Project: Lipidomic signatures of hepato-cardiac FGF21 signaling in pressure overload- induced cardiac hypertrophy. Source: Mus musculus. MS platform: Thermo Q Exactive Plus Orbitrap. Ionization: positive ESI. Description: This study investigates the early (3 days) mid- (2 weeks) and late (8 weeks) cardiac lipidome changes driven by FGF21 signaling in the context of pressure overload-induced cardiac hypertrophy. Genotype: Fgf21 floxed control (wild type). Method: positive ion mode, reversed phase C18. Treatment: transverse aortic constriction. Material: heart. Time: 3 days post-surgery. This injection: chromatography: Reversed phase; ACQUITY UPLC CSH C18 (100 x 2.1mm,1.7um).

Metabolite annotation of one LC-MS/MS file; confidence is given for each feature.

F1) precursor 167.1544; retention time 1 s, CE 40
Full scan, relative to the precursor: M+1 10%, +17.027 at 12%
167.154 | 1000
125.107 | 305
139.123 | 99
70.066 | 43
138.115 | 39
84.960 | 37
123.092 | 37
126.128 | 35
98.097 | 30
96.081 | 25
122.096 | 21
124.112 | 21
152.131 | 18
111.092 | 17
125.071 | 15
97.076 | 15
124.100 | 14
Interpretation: The ion is C10H19N2+.

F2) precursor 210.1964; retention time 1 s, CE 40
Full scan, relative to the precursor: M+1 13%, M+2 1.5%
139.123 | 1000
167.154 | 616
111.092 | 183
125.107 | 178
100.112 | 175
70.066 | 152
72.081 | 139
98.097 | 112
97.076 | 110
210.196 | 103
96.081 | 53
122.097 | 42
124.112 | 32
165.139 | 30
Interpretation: The ion is C12H24N3+.

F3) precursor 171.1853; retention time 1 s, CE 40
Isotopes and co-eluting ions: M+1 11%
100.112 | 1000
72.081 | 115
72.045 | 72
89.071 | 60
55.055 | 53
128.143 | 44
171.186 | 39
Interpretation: Likely formula C10H22N2 ([M+H]+, ion C10H23N2+).

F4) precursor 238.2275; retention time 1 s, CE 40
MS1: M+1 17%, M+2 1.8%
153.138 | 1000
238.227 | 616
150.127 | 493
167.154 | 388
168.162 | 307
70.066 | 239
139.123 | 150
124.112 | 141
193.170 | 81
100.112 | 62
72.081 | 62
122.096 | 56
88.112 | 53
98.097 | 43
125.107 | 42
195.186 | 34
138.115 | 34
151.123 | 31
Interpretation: Main product ions: 167.154 C10H19N2+, 153.138 C9H17N2+, 150.127 C10H16N+, 70.066 C4H8N+. The ion is C14H28N3+.

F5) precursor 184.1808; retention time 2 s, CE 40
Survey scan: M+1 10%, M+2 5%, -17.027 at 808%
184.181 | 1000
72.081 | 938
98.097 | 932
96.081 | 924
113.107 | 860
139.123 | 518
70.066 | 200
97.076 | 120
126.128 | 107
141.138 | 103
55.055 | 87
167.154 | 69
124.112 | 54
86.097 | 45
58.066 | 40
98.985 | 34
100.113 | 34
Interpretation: Main product ions: 139.123 C8H15N2+, 113.107 C6H13N2+, 98.097 C6H12N+, 96.081 C6H10N+, 72.081 C4H10N+, 70.066 C4H8N+. The ion is C10H22N3+.
Chance of each structure for C10H21N3 [M+H]+: N'-(3,4,5,6-tetrahydro-2H-azepin-7-yl)butane-1,4-diamine, NCCCCNC1=NCCCCC1: 0.21; other: 0.79

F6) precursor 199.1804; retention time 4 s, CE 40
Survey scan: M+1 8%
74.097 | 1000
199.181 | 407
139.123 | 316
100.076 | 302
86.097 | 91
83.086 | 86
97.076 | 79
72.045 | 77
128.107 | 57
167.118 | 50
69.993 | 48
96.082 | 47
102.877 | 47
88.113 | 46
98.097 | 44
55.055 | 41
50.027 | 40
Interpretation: Likely formula C11H22N2O ([M+H]+, ion C11H23N2O+). Class: Organic carbonic acids and derivatives.
Chance of each structure for C11H22N2O [M+H]+: 3-cyclohexyl-1,1-diethylurea, CCN(CC)C(=O)NC1CCCCC1: 0.20; other: 0.80

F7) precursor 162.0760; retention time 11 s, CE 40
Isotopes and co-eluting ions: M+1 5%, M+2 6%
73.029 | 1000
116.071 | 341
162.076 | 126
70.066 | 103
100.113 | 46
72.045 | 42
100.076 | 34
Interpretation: Fragment formulas: 116.071 C5H10NO2+, 73.029 C3H5O2+. The ion is C6H12NO4+.

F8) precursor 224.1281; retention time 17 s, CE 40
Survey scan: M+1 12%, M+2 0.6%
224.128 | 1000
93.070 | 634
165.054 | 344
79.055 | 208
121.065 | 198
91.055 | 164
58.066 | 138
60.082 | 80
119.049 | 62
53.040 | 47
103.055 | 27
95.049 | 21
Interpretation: Fragments: 165.054 C9H9O3+, 121.065 C8H9O+, 93.070 C7H9+, 79.055 C6H7+. The ion is C12H18NO3+.
Chance of each structure for C12H18NO3 [M]+: tyrosine betaine, C[N+](C)(C)C(Cc1ccc(O)cc1)C(=O)O: 0.10; C[N+](C)(C)CC(OC(=O)O)c1ccccc1 (in silico): 0.05; other: 0.85

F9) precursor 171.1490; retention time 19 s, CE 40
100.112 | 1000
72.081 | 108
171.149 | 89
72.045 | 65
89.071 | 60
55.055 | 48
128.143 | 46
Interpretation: Fragments: 100.112 C6H14N+, 72.081 C4H10N+. Likely formula C9H18N2O ([M+H]+, ion C9H19N2O+).
Chance of each structure for C9H18N2O [M+H]+: 3-amino-N-cyclohexylpropanamide, NCCC(=O)NC1CCCCC1: 0.04; 1-Cyclohexyl-3-ethylurea, CCNC(=O)NC1CCCCC1: 0.04; 2-amino-N-cyclohexylpropanamide, CC(N)C(=O)NC1CCCCC1: 0.03; other: 0.89

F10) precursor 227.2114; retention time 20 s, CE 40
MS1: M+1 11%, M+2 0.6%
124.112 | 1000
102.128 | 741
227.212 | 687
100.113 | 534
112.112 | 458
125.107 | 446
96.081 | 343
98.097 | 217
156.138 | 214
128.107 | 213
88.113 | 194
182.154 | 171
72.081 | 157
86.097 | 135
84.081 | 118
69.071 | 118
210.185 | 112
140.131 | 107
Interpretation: Peaks explained: 125.107 C7H13N2+, 124.112 C8H14N+, 112.112 C7H14N+, 102.128 C6H16N+, 100.113 C6H14N+, 96.081 C6H10N+. Likely formula C13H26N2O ([M+H]+, ion C13H27N2O+).

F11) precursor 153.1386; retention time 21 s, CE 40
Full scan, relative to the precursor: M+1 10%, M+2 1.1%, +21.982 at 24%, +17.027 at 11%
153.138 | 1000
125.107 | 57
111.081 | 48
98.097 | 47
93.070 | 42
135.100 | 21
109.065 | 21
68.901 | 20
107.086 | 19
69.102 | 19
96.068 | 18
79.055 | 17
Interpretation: Main product ions: 125.107 C7H13N2+, 98.097 C6H12N+, 93.070 C7H9+. The ion is C9H17N2+.
Chance of each structure for C9H16N2 [M+H]+: 1,8-Diazabicyclo[5.4.0]undec-7-ene, C1CCC2=NCCCN2CC1: 0.30; 1,5-diazabicyclo[3.3.3]undec-2-ene, C1=CN2CCCN(C1)CCC2: 0.06; 6,7-diazadispiro[3.0.45.24]undecane, C1CC2(C1)CCC21CCNN1: 0.04; other: 0.60

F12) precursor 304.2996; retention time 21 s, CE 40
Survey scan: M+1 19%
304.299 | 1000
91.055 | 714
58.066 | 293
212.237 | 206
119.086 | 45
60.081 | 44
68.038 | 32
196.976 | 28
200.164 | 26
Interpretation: Benzododecinium, CCCCCCCCCCCC[N+](C)(C)Cc1ccccc1 or a close isomer (C21H38N, [M]+). Class: Benzene and substituted derivatives.
Chance of each structure for C21H38N [M]+: Benzododecinium, CCCCCCCCCCCC[N+](C)(C)Cc1ccccc1: 0.96; other: 0.04

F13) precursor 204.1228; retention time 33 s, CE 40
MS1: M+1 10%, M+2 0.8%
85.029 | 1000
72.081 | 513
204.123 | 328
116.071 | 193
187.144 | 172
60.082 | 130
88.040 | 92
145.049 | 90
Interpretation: Assigned ions: 145.049 C6H9O4+, 116.071 C5H10NO2+, 88.040 C3H6NO2+, 85.029 C4H5O2+, 72.081 C4H10N+, 60.082 C3H10N+. The ion is C9H18NO4+.

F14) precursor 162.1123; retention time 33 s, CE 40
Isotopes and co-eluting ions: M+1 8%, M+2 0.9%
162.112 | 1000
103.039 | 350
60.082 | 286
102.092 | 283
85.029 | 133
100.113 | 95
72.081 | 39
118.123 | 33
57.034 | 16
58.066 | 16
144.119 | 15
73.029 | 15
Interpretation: The ion is C7H16NO3+.

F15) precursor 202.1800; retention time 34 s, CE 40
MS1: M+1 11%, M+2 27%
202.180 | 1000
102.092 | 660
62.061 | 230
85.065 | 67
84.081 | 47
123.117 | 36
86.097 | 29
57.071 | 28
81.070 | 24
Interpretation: Main product ions: 123.117 C9H15+, 102.092 C5H12NO+, 85.065 C5H9O+, 84.081 C5H10N+, 62.061 C2H8NO+, 57.071 C4H9+. C11H23NO2, seen as [M+H]+. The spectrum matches 4-Hydroxy-1-(2-hydroxyethyl)-2,2,6,6-tetramethylpiperidine, CC1(C)CC(O)CC(C)(C)N1CCO (MSI level 2). Isomers are not excluded.

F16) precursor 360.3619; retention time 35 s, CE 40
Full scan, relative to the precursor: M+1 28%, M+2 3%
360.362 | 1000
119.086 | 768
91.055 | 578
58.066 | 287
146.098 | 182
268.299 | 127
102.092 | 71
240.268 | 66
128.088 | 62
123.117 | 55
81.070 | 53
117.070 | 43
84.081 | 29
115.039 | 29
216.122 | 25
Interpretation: Likely formula C25H46N ([M]+, ion C25H46N+). Class: Benzene and substituted derivatives.
Chance of each structure for C25H46N [M]+: (4-ethylphenyl)methyl-dimethyl-tetradecylazanium, CCCCCCCCCCCCCC[N+](C)(C)Cc1ccc(CC)cc1: 0.49; Cetalkonium, CCCCCCCCCCCCCCCC[N+](C)(C)Cc1ccccc1: 0.13; other: 0.38

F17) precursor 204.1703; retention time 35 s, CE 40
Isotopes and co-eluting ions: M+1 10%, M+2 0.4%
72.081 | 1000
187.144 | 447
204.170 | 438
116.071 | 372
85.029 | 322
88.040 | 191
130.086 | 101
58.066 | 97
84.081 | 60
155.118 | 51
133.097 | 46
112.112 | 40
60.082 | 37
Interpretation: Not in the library, but it fragments like 3-hydroxypropionyl spermidine (NCCCNCCCCNC(=O)CCO) offset by -14.0157 = -CH2. So [M+H]+ of C9H21N3O2. Most simply one CH2 fewer (demethylated form or lower homolog), position undetermined. Treat the relationship as a lead only.

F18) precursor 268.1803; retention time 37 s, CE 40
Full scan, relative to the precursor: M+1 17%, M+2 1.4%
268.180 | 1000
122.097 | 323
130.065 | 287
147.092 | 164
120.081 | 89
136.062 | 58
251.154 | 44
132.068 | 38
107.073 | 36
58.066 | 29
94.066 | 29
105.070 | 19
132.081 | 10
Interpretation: Likely formula C17H21N3 ([M+H]+, ion C17H22N3+). Class: Benzene and substituted derivatives.

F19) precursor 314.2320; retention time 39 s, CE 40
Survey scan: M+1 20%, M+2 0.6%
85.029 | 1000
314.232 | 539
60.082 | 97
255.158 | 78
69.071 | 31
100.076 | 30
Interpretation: Fragments: 85.029 C4H5O2+, 60.082 C3H10N+. Fragments are those of a acylcarnitine. Mass fits CAR 10:1, C17H31NO4, as [M+H]+.

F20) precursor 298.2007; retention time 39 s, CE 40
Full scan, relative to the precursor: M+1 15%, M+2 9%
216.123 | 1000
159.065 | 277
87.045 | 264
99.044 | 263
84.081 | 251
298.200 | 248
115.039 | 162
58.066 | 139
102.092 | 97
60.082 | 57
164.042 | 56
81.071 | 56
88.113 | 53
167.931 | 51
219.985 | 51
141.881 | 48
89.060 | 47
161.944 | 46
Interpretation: Main product ions: 216.123 C10H18NO4+, 159.065 C7H11O4+, 115.039 C5H7O3+, 99.044 C5H7O2+, 87.045 C4H7O2+, 84.081 C5H10N+. The ion is C16H28NO4+.

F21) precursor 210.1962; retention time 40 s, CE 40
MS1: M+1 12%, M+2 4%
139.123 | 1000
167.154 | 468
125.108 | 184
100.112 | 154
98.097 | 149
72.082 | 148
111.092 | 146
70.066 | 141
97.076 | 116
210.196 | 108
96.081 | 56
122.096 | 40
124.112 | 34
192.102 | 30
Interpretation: Main product ions: 167.154 C10H19N2+, 139.123 C8H15N2+, 125.108 C7H13N2+, 100.112 C6H14N+, 98.097 C6H12N+, 72.082 C4H10N+. The ion is C12H24N3+.

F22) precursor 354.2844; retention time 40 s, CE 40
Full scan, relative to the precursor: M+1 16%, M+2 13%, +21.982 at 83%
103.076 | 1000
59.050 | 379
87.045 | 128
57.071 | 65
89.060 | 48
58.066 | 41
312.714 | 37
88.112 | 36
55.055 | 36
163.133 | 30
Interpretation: Likely formula C17H36O6 ([M+NH4]+, ion C17H40NO6+).
Chance of each structure for C17H36O6 [M+NH4]+: CCCCOCCOCCOCOCCOCCOCCCC: 0.28; other: 0.72

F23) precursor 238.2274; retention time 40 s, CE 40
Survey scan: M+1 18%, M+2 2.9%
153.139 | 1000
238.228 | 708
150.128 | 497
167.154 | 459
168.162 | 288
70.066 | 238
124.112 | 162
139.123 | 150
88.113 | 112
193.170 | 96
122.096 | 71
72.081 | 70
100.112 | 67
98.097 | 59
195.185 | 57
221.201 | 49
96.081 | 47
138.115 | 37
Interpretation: Fragment formulas: 167.154 C10H19N2+, 153.139 C9H17N2+, 150.128 C10H16N+, 139.123 C8H15N2+, 124.112 C8H14N+, 70.066 C4H8N+. The ion is C14H28N3+.

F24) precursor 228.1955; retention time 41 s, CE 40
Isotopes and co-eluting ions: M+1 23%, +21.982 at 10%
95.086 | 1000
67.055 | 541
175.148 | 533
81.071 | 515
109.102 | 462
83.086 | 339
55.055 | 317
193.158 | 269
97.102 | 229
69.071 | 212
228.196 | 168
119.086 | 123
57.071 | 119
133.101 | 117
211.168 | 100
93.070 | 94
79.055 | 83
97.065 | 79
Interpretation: The ion is C13H26NO2+.

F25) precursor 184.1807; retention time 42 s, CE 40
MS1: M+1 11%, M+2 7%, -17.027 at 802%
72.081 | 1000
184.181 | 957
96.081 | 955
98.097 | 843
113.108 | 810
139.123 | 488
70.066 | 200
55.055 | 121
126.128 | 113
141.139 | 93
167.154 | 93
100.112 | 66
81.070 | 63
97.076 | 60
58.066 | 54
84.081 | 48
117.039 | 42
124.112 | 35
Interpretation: The ion is C10H22N3+.
Chance of each structure for C10H21N3 [M+H]+: N'-(3,4,5,6-tetrahydro-2H-azepin-7-yl)butane-1,4-diamine, NCCCCNC1=NCCCCC1: 0.21; other: 0.79

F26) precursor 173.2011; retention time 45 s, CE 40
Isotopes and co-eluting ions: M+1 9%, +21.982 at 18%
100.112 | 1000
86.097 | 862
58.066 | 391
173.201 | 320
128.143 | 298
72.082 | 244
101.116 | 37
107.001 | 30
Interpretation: Likely formula C10H24N2 ([M+H]+, ion C10H25N2+). Class: Organonitrogen compounds.
Chance of each structure for C10H24N2 [M+H]+: 1-N,1-N,3-N-triethylbutane-1,3-diamine, CCNC(C)CCN(CC)CC: 0.14; other: 0.86

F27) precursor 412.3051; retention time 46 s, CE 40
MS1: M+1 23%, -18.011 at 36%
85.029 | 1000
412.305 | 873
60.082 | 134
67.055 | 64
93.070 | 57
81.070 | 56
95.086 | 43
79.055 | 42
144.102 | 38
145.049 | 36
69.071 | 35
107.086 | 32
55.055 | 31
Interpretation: Assigned ions: 85.029 C4H5O2+, 60.082 C3H10N+. CAR 16:2;O, C23H41NO5, [M+H]+; acylcarnitine by its class-specific fragments.

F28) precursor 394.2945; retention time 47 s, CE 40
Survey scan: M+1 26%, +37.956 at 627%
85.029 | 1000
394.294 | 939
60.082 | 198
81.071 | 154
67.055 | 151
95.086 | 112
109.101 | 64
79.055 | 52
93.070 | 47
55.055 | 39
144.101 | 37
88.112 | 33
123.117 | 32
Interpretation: acylcarnitine; CAR 16:3; C23H39NO4; [M+H]+. Double-bond position and branching are not determined.

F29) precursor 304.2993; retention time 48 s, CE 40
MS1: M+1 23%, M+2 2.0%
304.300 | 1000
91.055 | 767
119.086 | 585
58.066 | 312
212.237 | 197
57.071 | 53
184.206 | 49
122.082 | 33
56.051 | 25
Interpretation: Fragment formulas: 119.086 C9H11+, 91.055 C7H7+, 58.066 C3H8N+. The ion is C21H38N+.
